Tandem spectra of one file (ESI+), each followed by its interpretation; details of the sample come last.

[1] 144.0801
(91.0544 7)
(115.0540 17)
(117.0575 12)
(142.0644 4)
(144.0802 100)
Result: The ion is C10H10N+. Retention time: 4.3 min.
Annotated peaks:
91.0544: C7H7+ loss of C3H3N
115.0540: C9H7+ loss of CH3N
117.0575: C8H7N+•
144.0802: C10H10N+ precursor

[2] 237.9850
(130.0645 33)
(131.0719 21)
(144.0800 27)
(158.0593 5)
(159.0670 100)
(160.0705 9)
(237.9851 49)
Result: C10H9BrNO+; most likely C10H8BrNO as [M+H]+. No structure assigned. Retention time: 4.4 min.
Annotated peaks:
130.0645: C9H8N+
131.0719: C9H9N+•
158.0593: C10H8NO+ loss of HBr
159.0670: C10H9NO+•
237.9851: C10H9BrNO+ precursor
Possible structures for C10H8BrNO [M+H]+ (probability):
Tilbroquinol, Cc1cc(Br)c(O)c2ncccc12 (0.27)
2-(bromomethyl)-1H-quinolin-4-one, O=c1cc(CBr)[nH]c2ccccc12 (0.12)
not listed (0.61)

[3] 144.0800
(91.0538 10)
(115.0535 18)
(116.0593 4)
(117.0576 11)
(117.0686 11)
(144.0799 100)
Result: The ion is C10H10N+. Retention time: 4.4 min.
Annotated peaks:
91.0538: C7H7+ loss of C3H3N
115.0535: C9H7+ loss of CH3N
117.0576: C8H7N+•
117.0686: C9H9+ loss of HCN
144.0799: C10H10N+ precursor

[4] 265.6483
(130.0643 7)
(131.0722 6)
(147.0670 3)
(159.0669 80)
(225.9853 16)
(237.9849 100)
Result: Not annotated. Retention time: 4.6 min.

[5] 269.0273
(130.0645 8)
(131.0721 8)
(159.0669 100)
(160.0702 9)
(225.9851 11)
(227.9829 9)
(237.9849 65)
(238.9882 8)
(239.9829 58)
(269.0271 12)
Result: C11H14BrN2O+; most likely C11H13BrN2O as [M+H]+. No structure assigned. Retention time: 4.6 min.
Annotated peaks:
130.0645: C9H8N+
159.0669: C10H9NO+•
225.9851: C9H9BrNO+ loss of C2H5N
237.9849: C10H9BrNO+ loss of CH5N
269.0271: C11H14BrN2O+ precursor

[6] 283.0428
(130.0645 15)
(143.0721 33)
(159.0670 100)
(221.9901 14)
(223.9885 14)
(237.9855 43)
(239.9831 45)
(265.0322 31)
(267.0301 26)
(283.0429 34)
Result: C12H16BrN2O+; most likely C12H15BrN2O as [M+H]+. No structure assigned. Retention time: 4.7 min.
Annotated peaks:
130.0645: C9H8N+
143.0721: C10H9N+•
159.0670: C10H9NO+•
221.9901: C10H9BrN+ loss of C2H7NO
237.9855: C10H9BrNO+ loss of C2H7N
265.0322: C12H14BrN2+ loss of H2O
283.0429: C12H16BrN2O+ precursor

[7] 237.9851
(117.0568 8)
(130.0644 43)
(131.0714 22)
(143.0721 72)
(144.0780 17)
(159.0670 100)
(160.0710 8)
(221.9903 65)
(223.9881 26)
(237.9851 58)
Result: The ion is C10H9BrNO+. Co-elutes with scan 6, which gives this ion as a fragment: possibly formed in the source. Retention time: 4.7 min.
Annotated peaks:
130.0644: C9H8N+
143.0721: C10H9N+•
159.0670: C10H9NO+•
237.9851: C10H9BrNO+ precursor

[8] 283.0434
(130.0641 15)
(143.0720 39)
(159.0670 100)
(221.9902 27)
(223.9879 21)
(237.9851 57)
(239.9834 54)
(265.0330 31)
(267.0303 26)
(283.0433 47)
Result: C12H16BrN2O+; most likely C12H15BrN2O as [M+H]+. No structure assigned. Class: Indoles and derivatives. Retention time: 4.7 min.
Annotated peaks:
130.0641: C9H8N+
143.0720: C10H9N+•
159.0670: C10H9NO+•
221.9902: C10H9BrN+ loss of C2H7NO
237.9851: C10H9BrNO+ loss of C2H7N
265.0330: C12H14BrN2+ loss of H2O
283.0433: C12H16BrN2O+ precursor

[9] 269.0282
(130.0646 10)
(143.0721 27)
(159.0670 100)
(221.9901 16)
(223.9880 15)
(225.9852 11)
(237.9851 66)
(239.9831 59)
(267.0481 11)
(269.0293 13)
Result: C11H14BrN2O+; most likely C11H13BrN2O as [M+H]+. No structure assigned. Retention time: 4.7 min.
Annotated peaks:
130.0646: C9H8N+
143.0721: C10H9N+•
159.0670: C10H9NO+•
221.9901: C10H9BrN+ loss of CH5NO
225.9852: C9H9BrNO+ loss of C2H5N
237.9851: C10H9BrNO+ loss of CH5N
269.0293: C11H14BrN2O+ precursor

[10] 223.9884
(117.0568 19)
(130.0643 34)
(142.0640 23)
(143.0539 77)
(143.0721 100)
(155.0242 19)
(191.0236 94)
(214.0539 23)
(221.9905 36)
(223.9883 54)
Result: Unassigned. Retention time: 4.8 min.

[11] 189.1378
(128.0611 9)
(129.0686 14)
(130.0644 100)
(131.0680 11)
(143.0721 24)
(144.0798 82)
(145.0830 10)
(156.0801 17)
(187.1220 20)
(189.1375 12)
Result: C12H17N2+; most likely C12H16N2 as [M+H]+. No structure assigned. Retention time: 4.8 min.
Annotated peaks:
129.0686: C10H9+ loss of C2H8N2
130.0644: C9H8N+ loss of C3H9N
143.0721: C10H9N+•
144.0798: C10H10N+ loss of C2H7N
189.1375: C12H17N2+ precursor

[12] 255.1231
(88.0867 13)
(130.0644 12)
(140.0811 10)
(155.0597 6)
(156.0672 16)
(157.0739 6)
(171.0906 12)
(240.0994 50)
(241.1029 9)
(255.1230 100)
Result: C14H15N4O+; most likely C14H14N4O as [M+H]+. No structure assigned. Retention time: 4.8 min.
Annotated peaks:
130.0644: C9H8N+
140.0811: C6H10N3O+
155.0597: C10H7N2+
156.0672: C10H8N2+•
171.0906: C11H11N2+ loss of C3H4N2O
240.0994: C13H12N4O+•
255.1230: C14H15N4O+ precursor
Possible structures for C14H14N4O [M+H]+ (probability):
[H]N=C1N(C)C(=O)C(=Cc2c[nH]c3ccccc23)N1C (0.30)
CN=C1N=C(O)C(=Cc2c[nH]c3ccccc23)N1C (0.20)
CNc1nc(C=C2C=Nc3ccccc32)c(O)n1C (0.11)
not listed (0.39)

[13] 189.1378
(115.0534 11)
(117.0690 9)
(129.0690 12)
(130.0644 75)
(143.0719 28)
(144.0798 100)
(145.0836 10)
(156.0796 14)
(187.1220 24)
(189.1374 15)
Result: C12H17N2+; most likely C12H16N2 as [M+H]+. No structure assigned. Class: Indoles and derivatives. Retention time: 4.8 min.
Annotated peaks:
115.0534: C9H7+ loss of C3H10N2
117.0690: C9H9+ loss of C3H8N2
129.0690: C10H9+ loss of C2H8N2
130.0644: C9H8N+ loss of C3H9N
143.0719: C10H9N+•
144.0798: C10H10N+ loss of C2H7N
189.1374: C12H17N2+ precursor

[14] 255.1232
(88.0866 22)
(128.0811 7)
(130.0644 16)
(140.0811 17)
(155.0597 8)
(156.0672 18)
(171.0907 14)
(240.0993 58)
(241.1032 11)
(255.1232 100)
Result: C14H15N4O+; most likely C14H14N4O as [M+H]+. No structure assigned. Retention time: 4.8 min.
Annotated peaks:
128.0811: C5H10N3O+
130.0644: C9H8N+
140.0811: C6H10N3O+
155.0597: C10H7N2+
156.0672: C10H8N2+•
171.0907: C11H11N2+ loss of C3H4N2O
240.0993: C13H12N4O+•
255.1232: C14H15N4O+ precursor
Possible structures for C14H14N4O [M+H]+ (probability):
[H]N=C1N(C)C(=O)C(=Cc2c[nH]c3ccccc23)N1C (0.30)
CN=C1N=C(O)C(=Cc2c[nH]c3ccccc23)N1C (0.20)
CNc1nc(C=C2C=Nc3ccccc32)c(O)n1C (0.11)
not listed (0.39)

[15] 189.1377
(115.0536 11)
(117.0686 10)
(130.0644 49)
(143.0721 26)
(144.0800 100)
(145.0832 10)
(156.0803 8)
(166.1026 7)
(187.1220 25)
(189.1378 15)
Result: C12H17N2+; most likely C12H16N2 as [M+H]+. No structure assigned. Retention time: 4.9 min.
Annotated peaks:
115.0536: C9H7+ loss of C3H10N2
117.0686: C9H9+ loss of C3H8N2
130.0644: C9H8N+ loss of C3H9N
143.0721: C10H9N+•
144.0800: C10H10N+ loss of C2H7N
189.1378: C12H17N2+ precursor

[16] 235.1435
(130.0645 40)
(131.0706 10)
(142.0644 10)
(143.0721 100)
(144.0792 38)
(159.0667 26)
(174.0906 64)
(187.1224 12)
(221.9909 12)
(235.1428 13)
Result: C13H19N2O2+; most likely C13H18N2O2 as [M+H]+. No structure assigned. Retention time: 4.9 min.
Annotated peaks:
130.0645: C9H8N+
142.0644: C10H8N+ loss of C3H11NO2
143.0721: C10H9N+•
159.0667: C10H9NO+•
174.0906: C11H12NO+ loss of C2H7NO
187.1224: C12H15N2+ loss of CH4O2
235.1428: C13H19N2O2+ precursor
Possible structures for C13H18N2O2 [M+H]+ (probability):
5-methoxy DMT N-oxide, COc1ccc2[nH]cc(CC[N+](C)(C)[O-])c2c1 (0.14)
COn1cc(CC[N+](C)(C)[O-])c2ccccc21 (in silico) (0.09)
not listed (0.77)

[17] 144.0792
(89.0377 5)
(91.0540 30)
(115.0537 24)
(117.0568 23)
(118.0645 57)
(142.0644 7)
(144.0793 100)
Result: The ion is C10H10N+. Retention time: 4.9 min.
Annotated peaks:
89.0377: C7H5+ loss of C3H5N
91.0540: C7H7+ loss of C3H3N
115.0537: C9H7+ loss of CH3N
117.0568: C8H7N+•
118.0645: C8H8N+ loss of C2H2
144.0793: C10H10N+ precursor

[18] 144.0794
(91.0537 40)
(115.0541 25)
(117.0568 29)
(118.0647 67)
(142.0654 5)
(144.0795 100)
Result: The ion is C10H10N+. Class: Indoles and derivatives. Retention time: 4.9 min.
Annotated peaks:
91.0537: C7H7+ loss of C3H3N
115.0541: C9H7+ loss of CH3N
117.0568: C8H7N+•
118.0647: C8H8N+ loss of C2H2
144.0795: C10H10N+ precursor

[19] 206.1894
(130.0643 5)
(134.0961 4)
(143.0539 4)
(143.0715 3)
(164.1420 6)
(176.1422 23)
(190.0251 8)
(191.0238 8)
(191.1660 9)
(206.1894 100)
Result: C14H24N+; most likely C14H23N as [M+H]+. No structure assigned. Retention time: 5.0 min.
Annotated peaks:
134.0961: C9H12N+ loss of C5H12
164.1420: C11H18N+ loss of C3H6
176.1422: C12H18N+ loss of C2H6
206.1894: C14H24N+ precursor
Possible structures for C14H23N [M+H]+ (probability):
N,N-dimethyl-2,6-di(propan-2-yl)aniline, CC(C)c1cccc(C(C)C)c1N(C)C (0.24)
2,6-ditert-butyl-4-methylpyridine, Cc1cc(C(C)(C)C)nc(C(C)(C)C)c1 (0.09)
N,4-dimethyl-2,6-di(propan-2-yl)aniline, CNc1c(C(C)C)cc(C)cc1C(C)C (0.04)
not listed (0.63)

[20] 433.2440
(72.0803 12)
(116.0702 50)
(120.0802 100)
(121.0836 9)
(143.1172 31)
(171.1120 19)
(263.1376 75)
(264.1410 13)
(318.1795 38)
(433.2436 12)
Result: C22H33N4O5+; most likely C22H32N4O5 as [M+H]+. No structure assigned. Retention time: 5.0 min.
Annotated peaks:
72.0803: C4H10N+
116.0702: C5H10NO2+
120.0802: C8H10N+
143.1172: C7H15N2O+
171.1120: C8H15N2O2+
263.1376: C14H19N2O3+
318.1795: C17H24N3O3+
433.2436: C22H33N4O5+ precursor
Possible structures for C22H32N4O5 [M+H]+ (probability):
CC(N)C(=O)NC(C(=O)NC(Cc1ccccc1)C(=O)N1CCCC1C(=O)O)C(C)C (in silico) (0.14)
not listed (0.86)

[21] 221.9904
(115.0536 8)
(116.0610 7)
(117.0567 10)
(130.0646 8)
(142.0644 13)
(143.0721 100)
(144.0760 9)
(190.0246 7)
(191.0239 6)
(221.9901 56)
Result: C10H9BrN+; most likely C10H8BrN as [M+H]+. No structure assigned. Retention time: 5.1 min.
Annotated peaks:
115.0536: C9H7+
117.0567: C8H7N+•
130.0646: C9H8N+ loss of CHBr
142.0644: C10H8N+ loss of HBr
143.0721: C10H9N+•
221.9901: C10H9BrN+ precursor

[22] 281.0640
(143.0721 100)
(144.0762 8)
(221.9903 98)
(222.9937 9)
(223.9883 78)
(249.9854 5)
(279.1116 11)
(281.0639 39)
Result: The ion is C13H18BrN2+. Retention time: 5.1 min.
Annotated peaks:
143.0721: C10H9N+•
221.9903: C10H9BrN+ loss of C3H9N
281.0639: C13H18BrN2+ precursor
Possible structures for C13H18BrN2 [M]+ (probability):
2-(5-bromo-1H-indol-3-yl)ethyl-trimethylazanium, C[N+](C)(C)CCc1c[nH]c2ccc(Br)cc12 (0.17)
C[N+](C)(C)CCc1c[nH]c2cc(Br)ccc12 (in silico) (0.04)
not listed (0.79)

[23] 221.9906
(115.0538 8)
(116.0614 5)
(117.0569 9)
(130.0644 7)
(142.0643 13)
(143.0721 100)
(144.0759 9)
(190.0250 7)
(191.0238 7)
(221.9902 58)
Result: C10H9BrN+; most likely C10H8BrN as [M+H]+. No structure assigned. Retention time: 5.1 min.
Annotated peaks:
115.0538: C9H7+
130.0644: C9H8N+ loss of CHBr
142.0643: C10H8N+ loss of HBr
143.0721: C10H9N+•
221.9902: C10H9BrN+ precursor

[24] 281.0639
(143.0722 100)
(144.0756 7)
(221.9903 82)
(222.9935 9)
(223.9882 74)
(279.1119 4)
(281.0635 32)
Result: The ion is C13H18BrN2+. Retention time: 5.1 min.
Annotated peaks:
143.0722: C10H9N+•
221.9903: C10H9BrN+ loss of C3H9N
281.0635: C13H18BrN2+ precursor
Possible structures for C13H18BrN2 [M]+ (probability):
2-(5-bromo-1H-indol-3-yl)ethyl-trimethylazanium, C[N+](C)(C)CCc1c[nH]c2ccc(Br)cc12 (0.17)
C[N+](C)(C)CCc1c[nH]c2cc(Br)ccc12 (in silico) (0.04)
not listed (0.79)

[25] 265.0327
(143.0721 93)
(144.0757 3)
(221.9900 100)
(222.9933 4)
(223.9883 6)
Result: C12H14BrN2+; most likely C12H13BrN2 as [M+H]+. No structure assigned. Class: Indoles and derivatives. Retention time: 5.3 min.
Annotated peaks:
143.0721: C10H9N+•
221.9900: C10H9BrN+ loss of C2H5N
Possible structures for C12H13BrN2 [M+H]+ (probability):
8-Bromo-2-methyl-2,3,4,5-tetrahydro-1H-pyrido[4,3-b]indole, CN1CCc2[nH]c3ccc(Br)cc3c2C1 (0.08)
7-bromo-2-methyl-3,4-dihydro-1H-pyrazino[1,2-a]indole, CN1CCn2c(cc3ccc(Br)cc32)C1 (0.04)
not listed (0.88)

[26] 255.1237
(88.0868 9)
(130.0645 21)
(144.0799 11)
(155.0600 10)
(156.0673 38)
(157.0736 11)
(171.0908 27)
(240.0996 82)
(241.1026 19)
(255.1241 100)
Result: C14H15N4O+; most likely C14H14N4O as [M+H]+. No structure assigned. Retention time: 5.4 min.
Annotated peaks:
130.0645: C9H8N+
144.0799: C10H10N+
155.0600: C10H7N2+
156.0673: C10H8N2+•
171.0908: C11H11N2+ loss of C3H4N2O
240.0996: C13H12N4O+•
255.1241: C14H15N4O+ precursor
Possible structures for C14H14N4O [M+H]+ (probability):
[H]N=C1N(C)C(=O)C(=Cc2c[nH]c3ccccc23)N1C (0.30)
CN=C1N=C(O)C(=Cc2c[nH]c3ccccc23)N1C (0.20)
CNc1nc(C=C2C=Nc3ccccc32)c(O)n1C (0.11)
not listed (0.39)

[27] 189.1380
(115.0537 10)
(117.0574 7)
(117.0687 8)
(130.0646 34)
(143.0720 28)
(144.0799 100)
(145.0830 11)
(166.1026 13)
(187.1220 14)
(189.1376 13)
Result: C12H17N2+; most likely C12H16N2 as [M+H]+. No structure assigned. Retention time: 5.4 min.
Annotated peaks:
115.0537: C9H7+ loss of C3H10N2
117.0687: C9H9+ loss of C3H8N2
130.0646: C9H8N+ loss of C3H9N
143.0720: C10H9N+•
144.0799: C10H10N+ loss of C2H7N
189.1376: C12H17N2+ precursor

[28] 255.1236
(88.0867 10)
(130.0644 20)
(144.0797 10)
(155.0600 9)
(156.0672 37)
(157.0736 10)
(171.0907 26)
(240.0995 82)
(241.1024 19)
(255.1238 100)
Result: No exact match. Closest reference: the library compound, CN1C(=N)N=C(Cc2c[nH]c3ccccc23)C1=O ([M+H]+ 241.1084), shifted by +14.0157 (+CH2). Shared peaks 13, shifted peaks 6. That gives C14H14N4O ([M+H]+). Treat the relationship as a lead only. Retention time: 5.4 min.
Annotated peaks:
130.0644: C9H8N+
144.0797: C10H10N+
155.0600: C10H7N2+
156.0672: C10H8N2+•
171.0907: C11H11N2+ loss of C3H4N2O
240.0995: C13H12N4O+•
255.1238: C14H15N4O+ precursor

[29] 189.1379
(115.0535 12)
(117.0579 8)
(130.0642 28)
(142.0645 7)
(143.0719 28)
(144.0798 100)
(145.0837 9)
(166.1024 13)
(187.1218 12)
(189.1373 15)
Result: C12H17N2+; most likely C12H16N2 as [M+H]+. No structure assigned. Retention time: 5.4 min.
Annotated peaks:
115.0535: C9H7+ loss of C3H10N2
130.0642: C9H8N+ loss of C3H9N
143.0719: C10H9N+•
144.0798: C10H10N+ loss of C2H7N
189.1373: C12H17N2+ precursor

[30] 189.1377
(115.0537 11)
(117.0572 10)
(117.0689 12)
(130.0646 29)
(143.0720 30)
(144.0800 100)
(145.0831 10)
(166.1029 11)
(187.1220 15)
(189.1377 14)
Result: C12H17N2+; most likely C12H16N2 as [M+H]+. No structure assigned. Class: Indoles and derivatives. Retention time: 5.4 min.
Annotated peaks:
115.0537: C9H7+ loss of C3H10N2
117.0689: C9H9+ loss of C3H8N2
130.0646: C9H8N+ loss of C3H9N
143.0720: C10H9N+•
144.0800: C10H10N+ loss of C2H7N
189.1377: C12H17N2+ precursor

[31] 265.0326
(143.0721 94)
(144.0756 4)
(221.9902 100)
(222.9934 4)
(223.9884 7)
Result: C12H14BrN2+; most likely C12H13BrN2 as [M+H]+. No structure assigned. Class: Indoles and derivatives. Retention time: 5.4 min.
Annotated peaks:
143.0721: C10H9N+•
221.9902: C10H9BrN+ loss of C2H5N
Possible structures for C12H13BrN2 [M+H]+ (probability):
8-Bromo-2-methyl-2,3,4,5-tetrahydro-1H-pyrido[4,3-b]indole, CN1CCc2[nH]c3ccc(Br)cc3c2C1 (0.08)
7-bromo-2-methyl-3,4-dihydro-1H-pyrazino[1,2-a]indole, CN1CCn2c(cc3ccc(Br)cc32)C1 (0.04)
not listed (0.88)

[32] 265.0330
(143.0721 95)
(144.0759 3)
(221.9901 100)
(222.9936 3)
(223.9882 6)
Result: C12H14BrN2+; most likely C12H13BrN2 as [M+H]+. No structure assigned. Class: Indoles and derivatives. Retention time: 5.5 min.
Annotated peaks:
143.0721: C10H9N+•
221.9901: C10H9BrN+ loss of C2H5N
Possible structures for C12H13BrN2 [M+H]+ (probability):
8-Bromo-2-methyl-2,3,4,5-tetrahydro-1H-pyrido[4,3-b]indole, CN1CCc2[nH]c3ccc(Br)cc3c2C1 (0.08)
7-bromo-2-methyl-3,4-dihydro-1H-pyrazino[1,2-a]indole, CN1CCn2c(cc3ccc(Br)cc32)C1 (0.04)
not listed (0.88)

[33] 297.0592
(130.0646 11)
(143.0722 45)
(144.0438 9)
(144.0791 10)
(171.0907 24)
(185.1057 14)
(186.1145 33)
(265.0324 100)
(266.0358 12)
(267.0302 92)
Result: C13H18BrN2O+; most likely C13H17BrN2O as [M+H]+. No structure assigned. Retention time: 5.5 min.
Annotated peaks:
130.0646: C9H8N+
143.0722: C10H9N+•
144.0438: C9H6NO+
171.0907: C11H11N2+
186.1145: C12H14N2+•
265.0324: C12H14BrN2+ loss of CH4O

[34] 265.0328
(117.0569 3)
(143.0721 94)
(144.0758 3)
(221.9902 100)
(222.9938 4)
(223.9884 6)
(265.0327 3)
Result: C12H14BrN2+; most likely C12H13BrN2 as [M+H]+. No structure assigned. Retention time: 5.6 min.
Annotated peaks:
143.0721: C10H9N+•
221.9902: C10H9BrN+ loss of C2H5N
265.0327: C12H14BrN2+ precursor
Possible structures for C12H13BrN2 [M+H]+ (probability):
8-Bromo-2-methyl-2,3,4,5-tetrahydro-1H-pyrido[4,3-b]indole, CN1CCc2[nH]c3ccc(Br)cc3c2C1 (0.08)
7-bromo-2-methyl-3,4-dihydro-1H-pyrazino[1,2-a]indole, CN1CCn2c(cc3ccc(Br)cc32)C1 (0.04)
not listed (0.88)

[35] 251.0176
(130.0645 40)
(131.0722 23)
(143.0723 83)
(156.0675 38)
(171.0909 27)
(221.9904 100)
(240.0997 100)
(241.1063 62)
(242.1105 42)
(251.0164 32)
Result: C11H12BrN2+; most likely C11H11BrN2 as [M+H]+. No structure assigned. Retention time: 5.6 min.
Annotated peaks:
130.0645: C9H8N+
131.0722: C9H9N+•
143.0723: C10H9N+•
171.0909: C11H11N2+ loss of HBr
221.9904: C10H9BrN+ loss of CH3N
251.0164: C11H12BrN2+ precursor

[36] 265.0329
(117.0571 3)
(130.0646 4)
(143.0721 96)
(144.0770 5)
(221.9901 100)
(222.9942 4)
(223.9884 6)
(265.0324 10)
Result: The ion is C12H14BrN2+. Retention time: 5.6 min.
Annotated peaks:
130.0646: C9H8N+
143.0721: C10H9N+•
221.9901: C10H9BrN+ loss of C2H5N
265.0324: C12H14BrN2+ precursor

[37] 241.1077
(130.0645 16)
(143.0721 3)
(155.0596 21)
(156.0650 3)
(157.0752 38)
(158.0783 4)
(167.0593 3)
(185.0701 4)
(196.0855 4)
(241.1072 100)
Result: C13H13N4O+; most likely C13H12N4O as [M+H]+. No structure assigned. Retention time: 5.7 min.
Annotated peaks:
130.0645: C9H8N+
155.0596: C10H7N2+ loss of C3H6N2O
157.0752: C10H9N2+ loss of C3H4N2O
167.0593: C11H7N2+ loss of C2H6N2O
185.0701: C11H9N2O+ loss of C2H4N2
196.0855: C12H10N3+ loss of CH3NO
241.1072: C13H13N4O+ precursor
Possible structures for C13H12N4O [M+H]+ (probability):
CN1C(=N)NC(=Cc2c[nH]c3ccccc23)C1=O (0.25)
CNc1nc(O)c(C=C2C=Nc3ccccc32)[nH]1 (0.19)
5-isoquinolin-4-yl-2-methyliminoimidazolidin-4-one, CN=C1NC(=O)C(c2cncc3ccccc23)N1 (0.07)
CN1C(=N)NC(=O)C1=Cc1c[nH]c2ccccc12 (0.05)
not listed (0.44)

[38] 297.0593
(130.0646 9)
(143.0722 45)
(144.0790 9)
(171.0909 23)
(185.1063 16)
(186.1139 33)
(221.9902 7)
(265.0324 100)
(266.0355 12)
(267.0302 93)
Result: C13H18BrN2O+; most likely C13H17BrN2O as [M+H]+. No structure assigned. Retention time: 5.7 min.
Annotated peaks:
130.0646: C9H8N+
143.0722: C10H9N+•
171.0909: C11H11N2+
185.1063: C12H13N2+
186.1139: C12H14N2+•
221.9902: C10H9BrN+ loss of C3H9NO
265.0324: C12H14BrN2+ loss of CH4O

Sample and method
Organism or sample type: Smenospongia (sponge)
Material: frozen sponge tissue
Setting: Florida Keys
Method: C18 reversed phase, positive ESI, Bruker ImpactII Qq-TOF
Extract: dichloromethane-methanol (1:1)
Project: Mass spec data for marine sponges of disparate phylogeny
